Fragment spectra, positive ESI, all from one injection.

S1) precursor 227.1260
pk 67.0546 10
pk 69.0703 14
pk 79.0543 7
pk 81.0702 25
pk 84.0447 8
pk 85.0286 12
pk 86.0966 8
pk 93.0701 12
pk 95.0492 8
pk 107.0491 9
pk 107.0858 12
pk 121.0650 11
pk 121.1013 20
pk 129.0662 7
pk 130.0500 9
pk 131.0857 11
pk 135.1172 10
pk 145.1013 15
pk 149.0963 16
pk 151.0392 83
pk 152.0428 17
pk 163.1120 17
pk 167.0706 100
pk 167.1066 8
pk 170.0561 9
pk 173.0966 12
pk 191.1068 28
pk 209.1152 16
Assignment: Composition C12H19O4+; not identified further. RT = 29 s.
Annotated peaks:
- 67.0546 C5H7+
- 69.0703 C5H9+
- 79.0543 C6H7+
- 81.0702 C6H9+
- 85.0286 C4H5O2+
- 93.0701 C7H9+
- 95.0492 C6H7O+
- 107.0491 C7H7O+
- 107.0858 C8H11+
- 121.0650 C8H9O+
- 121.1013 C9H13+
- 131.0857 C10H11+ (C2H8O4 lost)
- 135.1172 C10H15+ (C2H4O4 lost)
- 145.1013 C11H13+ (CH6O4 lost)
- 149.0963 C10H13O+ (C2H6O3 lost)
- 163.1120 C11H15O+ (CH2O2 + H2O lost)
- 167.0706 C9H11O3+ (C3H8O lost)
- 167.1066 C10H15O2+ (C2H4O2 lost)
- 173.0966 C12H13O+ (3 H2O lost)
- 191.1068 C12H15O2+ (2 H2O lost)

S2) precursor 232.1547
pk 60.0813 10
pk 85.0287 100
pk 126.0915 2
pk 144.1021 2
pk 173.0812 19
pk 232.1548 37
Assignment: CAR 4:0, C11H21NO4, [M+H]+; acylcarnitine by its class-specific fragments. RT = 34 s.
Annotated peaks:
- 60.0813 C3H10N+
- 85.0287 C4H5O2+
- 173.0812 C8H13O4+ (C3H9N lost)
- 232.1548 C11H22NO4+ precursor

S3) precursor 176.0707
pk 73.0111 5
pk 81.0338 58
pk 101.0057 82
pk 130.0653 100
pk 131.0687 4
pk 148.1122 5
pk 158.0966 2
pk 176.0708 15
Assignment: Likely formula C10H9NO2 ([M+H]+, ion C10H10NO2+). Likely class: Indoles and derivatives. RT = 43 s.
Annotated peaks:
- 81.0338 C5H5O+ (C5H5NO lost)
- 130.0653 C9H8N+ (CH2O2 lost)
- 176.0708 C10H10NO2+ precursor
Candidates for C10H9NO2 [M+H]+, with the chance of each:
- Indole-3-acetic acid, O=C(O)Cc1c[nH]c2ccccc12, p=0.38
- 1H-indol-3-ylmethyl formate, O=COCc1c[nH]c2ccccc12, p=0.04
- other, p=0.58

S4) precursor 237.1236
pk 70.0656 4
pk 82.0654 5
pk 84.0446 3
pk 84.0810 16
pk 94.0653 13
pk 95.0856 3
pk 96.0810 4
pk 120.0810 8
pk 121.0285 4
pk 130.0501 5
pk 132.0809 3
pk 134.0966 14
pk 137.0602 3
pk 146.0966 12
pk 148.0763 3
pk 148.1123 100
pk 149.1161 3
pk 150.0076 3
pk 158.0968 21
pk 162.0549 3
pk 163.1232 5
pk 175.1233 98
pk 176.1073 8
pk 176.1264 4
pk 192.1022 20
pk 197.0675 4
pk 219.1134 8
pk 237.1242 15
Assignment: Composition C12H17N2O3+; not identified further. RT = 39 s.
Annotated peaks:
- 82.0654 C5H8N+
- 84.0810 C5H10N+
- 94.0653 C6H8N+
- 120.0810 C8H10N+
- 130.0501 C5H8NO3+
- 134.0966 C9H12N+
- 146.0966 C10H12N+ (C2H5NO3 lost)
- 148.1123 C10H14N+ (C2H3NO3 lost)
- 158.0968 C11H12N+ (CH5NO3 lost)
- 163.1232 C10H15N2+ (C2H2O3 lost)
- 175.1233 C11H15N2+ (CH2O3 lost)
- 176.1073 C11H14NO+ (CH3NO2 lost)
- 192.1022 C11H14NO2+ (CH3NO lost)
- 219.1134 C12H15N2O2+ (H2O lost)
- 237.1242 C12H17N2O3+ precursor
Candidates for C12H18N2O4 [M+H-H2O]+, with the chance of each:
- pyrraline, NC(CCCCn1c(C=O)ccc1CO)C(=O)O, p=0.25
- other, p=0.75

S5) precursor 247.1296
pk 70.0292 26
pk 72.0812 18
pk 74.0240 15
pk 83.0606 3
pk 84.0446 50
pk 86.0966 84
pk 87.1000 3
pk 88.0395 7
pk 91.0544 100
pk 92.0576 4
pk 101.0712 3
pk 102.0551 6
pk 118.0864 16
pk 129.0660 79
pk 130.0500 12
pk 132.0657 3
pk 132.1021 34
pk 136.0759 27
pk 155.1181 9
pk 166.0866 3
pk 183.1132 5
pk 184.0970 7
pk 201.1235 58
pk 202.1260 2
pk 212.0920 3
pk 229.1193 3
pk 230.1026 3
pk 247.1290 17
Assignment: Likely formula C10H18N2O5 ([M+H]+, ion C10H19N2O5+). RT = 35 s.
Annotated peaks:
- 70.0292 C3H4NO+
- 72.0812 C4H10N+
- 74.0240 C2H4NO2+
- 84.0446 C4H6NO+
- 86.0966 C5H12N+
- 88.0395 C3H6NO2+
- 91.0544 C7H7+
- 102.0551 C4H8NO2+
- 118.0864 C5H12NO2+
- 129.0660 C5H9N2O2+
- 130.0500 C5H8NO3+
- 132.1021 C6H14NO2+
- 136.0759 C8H10NO+
- 155.1181 C8H15N2O+ (C2H4O4 lost)
- 183.1132 C9H15N2O2+ (CH2O2 + H2O lost)
- 184.0970 C9H14NO3+ (CH5NO2 lost)
- 201.1235 C9H17N2O3+ (CH2O2 lost)
- 247.1290 C10H19N2O5+ precursor
Candidates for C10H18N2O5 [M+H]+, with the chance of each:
- Asp-Ile, CCC(C)C(NC(=O)C(N)CC(=O)O)C(=O)O, p=0.07
- beta-Asp-Ile, CCC(C)C(NC(=O)CC(N)C(=O)O)C(=O)O, p=0.03
- beta-Aspartylleucine, CC(C)CC(NC(=O)CC(N)C(=O)O)C(=O)O, p=0.03
- other, p=0.87

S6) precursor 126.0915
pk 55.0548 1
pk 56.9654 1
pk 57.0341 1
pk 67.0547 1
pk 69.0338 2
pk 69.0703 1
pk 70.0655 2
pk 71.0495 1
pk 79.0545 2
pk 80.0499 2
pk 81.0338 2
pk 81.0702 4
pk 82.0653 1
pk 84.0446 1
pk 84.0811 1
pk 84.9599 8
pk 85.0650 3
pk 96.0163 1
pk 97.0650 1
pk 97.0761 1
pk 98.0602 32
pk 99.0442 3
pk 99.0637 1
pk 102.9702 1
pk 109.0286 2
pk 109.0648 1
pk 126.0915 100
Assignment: Composition C7H12NO+; not identified further. May be an in-source fragment. RT = 39 s.
Annotated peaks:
- 69.0338 C4H5O+ (C3H7N lost)
- 70.0655 C4H8N+ (C3H4O lost)
- 79.0545 C6H7+ (CH5NO lost)
- 80.0499 C5H6N+ (C2H6O lost)
- 81.0338 C5H5O+ (C2H7N lost)
- 81.0702 C6H9+ (CH3NO lost)
- 84.0446 C4H6NO+ (C3H6 lost)
- 85.0650 C5H9O+ (C2H3N lost)
- 98.0602 C5H8NO+ (C2H4 lost)
- 126.0915 C7H12NO+ precursor

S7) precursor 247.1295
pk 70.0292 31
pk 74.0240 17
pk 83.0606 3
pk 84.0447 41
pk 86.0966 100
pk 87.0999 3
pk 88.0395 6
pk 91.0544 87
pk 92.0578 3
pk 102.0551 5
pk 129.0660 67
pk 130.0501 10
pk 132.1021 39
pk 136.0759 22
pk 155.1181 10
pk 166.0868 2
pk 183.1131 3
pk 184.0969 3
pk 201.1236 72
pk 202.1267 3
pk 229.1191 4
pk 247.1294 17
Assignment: Likely formula C10H18N2O5 ([M+H]+, ion C10H19N2O5+). RT = 45 s.
Annotated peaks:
- 70.0292 C3H4NO+
- 74.0240 C2H4NO2+
- 84.0447 C4H6NO+
- 86.0966 C5H12N+
- 88.0395 C3H6NO2+
- 91.0544 C7H7+
- 102.0551 C4H8NO2+
- 129.0660 C5H9N2O2+
- 130.0501 C5H8NO3+
- 132.1021 C6H14NO2+
- 136.0759 C8H10NO+
- 155.1181 C8H15N2O+ (C2H4O4 lost)
- 201.1236 C9H17N2O3+ (CH2O2 lost)
- 247.1294 C10H19N2O5+ precursor
Candidates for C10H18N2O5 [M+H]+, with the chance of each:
- Asp-Ile, CCC(C)C(NC(=O)C(N)CC(=O)O)C(=O)O, p=0.07
- beta-Asp-Ile, CCC(C)C(NC(=O)CC(N)C(=O)O)C(=O)O, p=0.03
- beta-Aspartylleucine, CC(C)CC(NC(=O)CC(N)C(=O)O)C(=O)O, p=0.03
- other, p=0.87

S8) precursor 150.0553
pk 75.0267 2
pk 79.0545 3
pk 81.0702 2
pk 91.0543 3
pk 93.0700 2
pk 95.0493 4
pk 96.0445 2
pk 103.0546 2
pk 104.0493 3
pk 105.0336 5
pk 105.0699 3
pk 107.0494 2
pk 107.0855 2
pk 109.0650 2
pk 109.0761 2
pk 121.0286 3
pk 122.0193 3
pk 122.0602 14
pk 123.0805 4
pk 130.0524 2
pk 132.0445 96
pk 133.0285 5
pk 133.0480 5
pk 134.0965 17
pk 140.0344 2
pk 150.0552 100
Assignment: Composition C8H8NO2+; not identified further. RT = 37 s.
Annotated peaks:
- 95.0493 C6H7O+ (C2HNO lost)
- 105.0336 C7H5O+ (CH3NO lost)
- 122.0602 C7H8NO+ (CO lost)
- 132.0445 C8H6NO+ (H2O lost)
- 133.0285 C8H5O2+ (NH3 lost)
- 150.0552 C8H8NO2+ precursor

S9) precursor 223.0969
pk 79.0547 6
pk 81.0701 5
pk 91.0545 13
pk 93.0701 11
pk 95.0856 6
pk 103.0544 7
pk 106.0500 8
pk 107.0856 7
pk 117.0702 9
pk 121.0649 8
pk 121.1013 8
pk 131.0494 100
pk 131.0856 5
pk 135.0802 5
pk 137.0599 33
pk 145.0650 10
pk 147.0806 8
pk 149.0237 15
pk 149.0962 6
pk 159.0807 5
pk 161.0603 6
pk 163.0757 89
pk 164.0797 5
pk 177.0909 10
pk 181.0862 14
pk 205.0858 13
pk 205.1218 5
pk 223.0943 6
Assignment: Composition C12H15O4+; not identified further. RT = 28 s.
Annotated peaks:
- 79.0547 C6H7+
- 81.0701 C6H9+
- 91.0545 C7H7+
- 93.0701 C7H9+
- 95.0856 C7H11+
- 103.0544 C8H7+
- 107.0856 C8H11+
- 117.0702 C9H9+
- 121.0649 C8H9O+
- 121.1013 C9H13+
- 131.0494 C9H7O+ (C3H8O3 lost)
- 131.0856 C10H11+ (C2H4O4 lost)
- 135.0802 C9H11O+ (C3H4O3 lost)
- 137.0599 C8H9O2+ (C4H6O2 lost)
- 145.0650 C10H9O+ (C2H6O3 lost)
- 147.0806 C10H11O+ (C2H4O3 lost)
- 149.0237 C8H5O3+ (C4H10O lost)
- 149.0962 C10H13O+ (C2H2O3 lost)
- 159.0807 C11H11O+ (CH2O2 + H2O lost)
- 161.0603 C10H9O2+ (C2H6O2 lost)
- 163.0757 C10H11O2+ (C2H4O2 lost)
- 177.0909 C11H13O2+ (CH2O2 lost)
- 181.0862 C10H13O3+ (C2H2O lost)
- 205.0858 C12H13O3+ (H2O lost)
- 223.0943 C12H15O4+ precursor

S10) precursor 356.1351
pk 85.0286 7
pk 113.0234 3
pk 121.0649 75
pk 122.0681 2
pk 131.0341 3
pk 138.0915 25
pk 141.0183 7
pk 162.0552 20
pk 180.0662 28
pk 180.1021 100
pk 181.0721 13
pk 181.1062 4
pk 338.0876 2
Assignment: Likely formula C16H21NO8 ([M+H]+, ion C16H22NO8+). Likely class: Organooxygen compounds. RT = 37 s.
Annotated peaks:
- 85.0286 C4H5O2+
- 121.0649 C8H9O+
- 138.0915 C8H12NO+
- 141.0183 C6H5O4+
- 162.0552 C9H8NO2+
- 180.0662 C9H10NO3+
- 180.1021 C10H14NO2+
Candidates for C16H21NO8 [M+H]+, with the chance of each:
- CC(=O)NCCc1ccc(OC2OC(C(=O)O)C(O)C(O)C2O)cc1 (in silico), p=0.21
- other, p=0.79

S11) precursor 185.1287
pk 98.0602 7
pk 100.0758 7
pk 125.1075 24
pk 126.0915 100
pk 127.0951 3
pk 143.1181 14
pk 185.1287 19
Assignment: Composition C9H17N2O2+; not identified further. Likely class: Pyrrolidines. RT = 34 s.
Annotated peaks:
- 98.0602 C5H8NO+ (C4H9NO lost)
- 100.0758 C5H10NO+ (C4H7NO lost)
- 125.1075 C7H13N2+ (C2H4O2 lost)
- 126.0915 C7H12NO+ (C2H5NO lost)
- 143.1181 C7H15N2O+ (C2H2O lost)
- 185.1287 C9H17N2O2+ precursor

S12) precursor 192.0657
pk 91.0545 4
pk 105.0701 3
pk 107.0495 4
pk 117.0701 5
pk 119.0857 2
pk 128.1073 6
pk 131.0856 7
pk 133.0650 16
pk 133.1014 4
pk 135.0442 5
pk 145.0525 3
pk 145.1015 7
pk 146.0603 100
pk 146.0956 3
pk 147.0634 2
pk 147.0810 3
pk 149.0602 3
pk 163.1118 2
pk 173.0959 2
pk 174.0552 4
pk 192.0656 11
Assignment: Likely formula C10H9NO3 ([M+H]+, ion C10H10NO3+). RT = 29 s.
Annotated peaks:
- 107.0495 C7H7O+ (C3H3NO2 lost)
- 117.0701 C9H9+ (CHNO3 lost)
- 133.0650 C9H9O+ (CHNO2 lost)
- 135.0442 C8H7O2+ (C2H3NO lost)
- 146.0603 C9H8NO+ (CH2O2 lost)
- 174.0552 C10H8NO2+ (H2O lost)
- 192.0656 C10H10NO3+ precursor
Candidates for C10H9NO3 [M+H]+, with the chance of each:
- 5-hydroxyindole-3-acetic acid, O=C(O)Cc1c[nH]c2ccc(O)cc12, p=0.11
- (2-oxo-2,3-dihydro-1H-indol-3-yl)acetic acid, O=C(O)CC1C(O)=Nc2ccccc21, p=0.04
- other, p=0.85

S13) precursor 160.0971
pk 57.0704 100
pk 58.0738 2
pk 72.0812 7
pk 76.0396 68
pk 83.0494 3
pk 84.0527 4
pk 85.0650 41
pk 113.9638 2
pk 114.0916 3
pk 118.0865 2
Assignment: Likely formula C7H13NO3 ([M+H]+, ion C7H14NO3+). Likely class: Carboxylic acids and derivatives. RT = 54 s.
Annotated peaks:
- 57.0704 C4H9+
- 72.0812 C4H10N+ (C3H4O3 lost)
- 76.0396 C2H6NO2+ (C5H8O lost)
- 85.0650 C5H9O+ (C2H5NO2 lost)
Candidates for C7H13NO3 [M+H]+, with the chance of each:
- Gly-C5:0, CCCCC(=O)NCC(=O)O, p=0.18
- Isovalerylglycine, CC(C)CC(=O)NCC(=O)O, p=0.08
- other, p=0.74

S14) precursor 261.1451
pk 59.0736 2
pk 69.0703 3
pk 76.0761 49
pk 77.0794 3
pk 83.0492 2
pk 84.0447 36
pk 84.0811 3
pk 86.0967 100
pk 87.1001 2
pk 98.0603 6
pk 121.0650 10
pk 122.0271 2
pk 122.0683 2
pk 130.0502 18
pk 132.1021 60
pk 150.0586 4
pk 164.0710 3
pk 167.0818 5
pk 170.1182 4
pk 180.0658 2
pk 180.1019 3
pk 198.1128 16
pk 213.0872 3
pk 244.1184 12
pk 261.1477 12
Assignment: Level 3: C11H20N2O5 | [M+H]+ | gamma-Glutamylleucine or isomer | CC(C)CC(N=C(O)CCC(N)C(=O)O)C(=O)O. Compound class: Organic acids and derivatives / Carboxylic acids and derivatives. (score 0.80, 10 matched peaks). RT = 49 s.
Annotated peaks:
- 84.0447 C4H6NO+
- 86.0967 C5H12N+
- 130.0502 C5H8NO3+
- 132.1021 C6H14NO2+
- 170.1182 C9H16NO2+ (C2H5NO3 lost)
- 198.1128 C10H16NO3+ (CH5NO2 lost)
- 244.1184 C11H18NO5+ (NH3 lost)
- 261.1477 C11H21N2O5+ precursor

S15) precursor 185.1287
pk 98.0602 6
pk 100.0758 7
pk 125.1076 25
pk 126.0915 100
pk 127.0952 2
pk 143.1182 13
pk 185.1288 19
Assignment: Composition C9H17N2O2+; not identified further. Likely class: Pyrrolidines. RT = 45 s.
Annotated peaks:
- 98.0602 C5H8NO+ (C4H9NO lost)
- 100.0758 C5H10NO+ (C4H7NO lost)
- 125.1076 C7H13N2+ (C2H4O2 lost)
- 126.0915 C7H12NO+ (C2H5NO lost)
- 143.1182 C7H15N2O+ (C2H2O lost)
- 185.1288 C9H17N2O2+ precursor

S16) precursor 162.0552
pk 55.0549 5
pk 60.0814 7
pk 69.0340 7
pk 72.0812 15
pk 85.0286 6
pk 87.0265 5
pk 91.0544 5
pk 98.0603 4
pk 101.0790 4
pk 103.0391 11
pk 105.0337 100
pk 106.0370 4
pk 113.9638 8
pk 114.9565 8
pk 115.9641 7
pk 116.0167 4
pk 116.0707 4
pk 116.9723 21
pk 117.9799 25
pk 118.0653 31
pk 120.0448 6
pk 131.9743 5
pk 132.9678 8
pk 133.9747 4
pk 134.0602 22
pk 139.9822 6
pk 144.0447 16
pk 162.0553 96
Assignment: Composition C9H8NO2+; not identified further. RT = 32 s.
Annotated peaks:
- 69.0340 C4H5O+ (C5H3NO lost)
- 85.0286 C4H5O2+ (C5H3N lost)
- 91.0544 C7H7+ (C2HNO2 lost)
- 105.0337 C7H5O+ (C2H3NO lost)
- 118.0653 C8H8N+ (CO2 lost)
- 120.0448 C7H6NO+ (C2H2O lost)
- 134.0602 C8H8NO+ (CO lost)
- 144.0447 C9H6NO+ (H2O lost)
- 162.0553 C9H8NO2+ precursor
Candidates, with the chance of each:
- Hippuric acid, O=C(O)CNC(=O)c1ccccc1 as [M+H-H2O]+, p=0.08
- 2-phenyloxazol-5(4H)-one, O=C1CN=C(c2ccccc2)O1 as [M+H]+, p=0.06
- other, p=0.86

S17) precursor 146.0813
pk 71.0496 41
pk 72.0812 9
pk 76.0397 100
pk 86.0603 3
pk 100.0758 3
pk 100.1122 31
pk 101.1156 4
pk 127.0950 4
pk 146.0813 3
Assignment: Composition C6H12NO3+; not identified further. Likely class: Carboxylic acids and derivatives. RT = 32 s.
Annotated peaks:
- 71.0496 C4H7O+ (C2H5NO2 lost)
- 72.0812 C4H10N+ (C2H2O3 lost)
- 76.0397 C2H6NO2+ (C4H6O lost)
- 146.0813 C6H12NO3+ precursor

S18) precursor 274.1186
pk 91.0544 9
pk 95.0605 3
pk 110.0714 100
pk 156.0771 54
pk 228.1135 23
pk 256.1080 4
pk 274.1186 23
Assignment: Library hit: O=C(Cc1ccccc1)NC(Cc1cnc[nH]1)C(=O)O; C14H15N3O3; [M+H]+. RT = 51 s.
Annotated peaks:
- 91.0544 C7H7+ benzyl/tropylium
- 95.0605 C5H7N2+
- 110.0714 C5H8N3+ histidine immonium
- 156.0771 C6H10N3O2+
- 228.1135 C13H14N3O+ (CH2O2 lost)
- 256.1080 C14H14N3O2+ (H2O lost)
- 274.1186 C14H16N3O3+ precursor

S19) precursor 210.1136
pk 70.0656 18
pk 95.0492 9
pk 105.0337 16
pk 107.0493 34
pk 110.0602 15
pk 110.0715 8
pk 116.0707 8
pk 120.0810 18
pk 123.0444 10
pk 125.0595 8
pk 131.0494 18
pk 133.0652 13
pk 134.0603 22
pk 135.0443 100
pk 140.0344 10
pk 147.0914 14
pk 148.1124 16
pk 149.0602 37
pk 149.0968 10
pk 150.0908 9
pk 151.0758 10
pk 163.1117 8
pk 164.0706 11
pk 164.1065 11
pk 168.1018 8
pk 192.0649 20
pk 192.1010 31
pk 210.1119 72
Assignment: Composition C11H16NO3+; not identified further. RT = 45 s.
Annotated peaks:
- 70.0656 C4H8N+
- 95.0492 C6H7O+
- 105.0337 C7H5O+
- 107.0493 C7H7O+
- 110.0602 C6H8NO+
- 116.0707 C5H10NO2+ (C6H6O lost)
- 120.0810 C8H10N+ (C3H6O3 lost)
- 123.0444 C7H7O2+ (C4H9NO lost)
- 125.0595 C7H9O2+ (C4H7NO lost)
- 131.0494 C9H7O+ (C2H9NO2 lost)
- 133.0652 C9H9O+ (C2H7NO2 lost)
- 134.0603 C8H8NO+ (C3H8O2 lost)
- 135.0443 C8H7O2+ (C3H9NO lost)
- 140.0344 C6H6NO3+ (C5H10 lost)
- 148.1124 C10H14N+ (CH2O3 lost)
- 149.0602 C9H9O2+ (C2H7NO lost)
- 149.0968 C10H13O+ (CH3NO2 lost)
- 150.0908 C9H12NO+ (C2H4O2 lost)
- 151.0758 C9H11O2+ (C2H5NO lost)
- 164.0706 C9H10NO2+ (C2H6O lost)
- 164.1065 C10H14NO+ (CH2O2 lost)
- 168.1018 C9H14NO2+ (C2H2O lost)
- 210.1119 C11H16NO3+ precursor

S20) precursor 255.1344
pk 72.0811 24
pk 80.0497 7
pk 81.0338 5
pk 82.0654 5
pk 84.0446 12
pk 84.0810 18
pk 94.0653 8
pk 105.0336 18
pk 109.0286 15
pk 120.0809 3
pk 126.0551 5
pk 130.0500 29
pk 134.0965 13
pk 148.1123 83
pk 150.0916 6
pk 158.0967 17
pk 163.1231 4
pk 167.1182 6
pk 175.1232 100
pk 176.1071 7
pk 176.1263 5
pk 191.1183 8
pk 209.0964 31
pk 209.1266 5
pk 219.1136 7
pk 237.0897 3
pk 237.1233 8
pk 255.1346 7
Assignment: Likely formula C12H18N2O4 ([M+H]+, ion C12H19N2O4+). Likely class: Carboxylic acids and derivatives. RT = 38 s.
Annotated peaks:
- 72.0811 C4H10N+
- 80.0497 C5H6N+
- 81.0338 C5H5O+
- 82.0654 C5H8N+
- 84.0446 C4H6NO+
- 84.0810 C5H10N+
- 94.0653 C6H8N+
- 105.0336 C7H5O+
- 109.0286 C6H5O2+
- 126.0551 C6H8NO2+
- 130.0500 C5H8NO3+
- 134.0965 C9H12N+
- 148.1123 C10H14N+
- 150.0916 C9H12NO+
- 158.0967 C11H12N+ (CH7NO4 lost)
- 167.1182 C9H15N2O+ (C3H4O3 lost)
- 175.1232 C11H15N2+ (CH4O4 lost)
- 176.1071 C11H14NO+ (CH5NO3 lost)
- 191.1183 C11H15N2O+ (CH2O2 + H2O lost)
- 219.1136 C12H15N2O2+ (2 H2O lost)
- 237.1233 C12H17N2O3+ (H2O lost)
- 255.1346 C12H19N2O4+ precursor
Candidates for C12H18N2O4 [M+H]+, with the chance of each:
- pyrraline, NC(CCCCn1c(C=O)ccc1CO)C(=O)O, p=0.20
- CCC=CC=CC(=O)NC(CCC(N)=O)C(=O)O (in silico), p=0.03
- other, p=0.77

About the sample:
Source: Homo sapiens
Mass spectrometer: Q Exactive
Preparation in this study: Dry swabs extracted with ethanol-water (9:1) or methanol for urine, with sulfa drug internal standards; reverse-phase C18 LC-MS, positive electrospray, Q Exactive.
Clinical group: healthy
Extract: methanol
Method: C18 positive ESI, Q Exactive
Material: urine
Data set: Amerindians UrbanizationGradient
Accession: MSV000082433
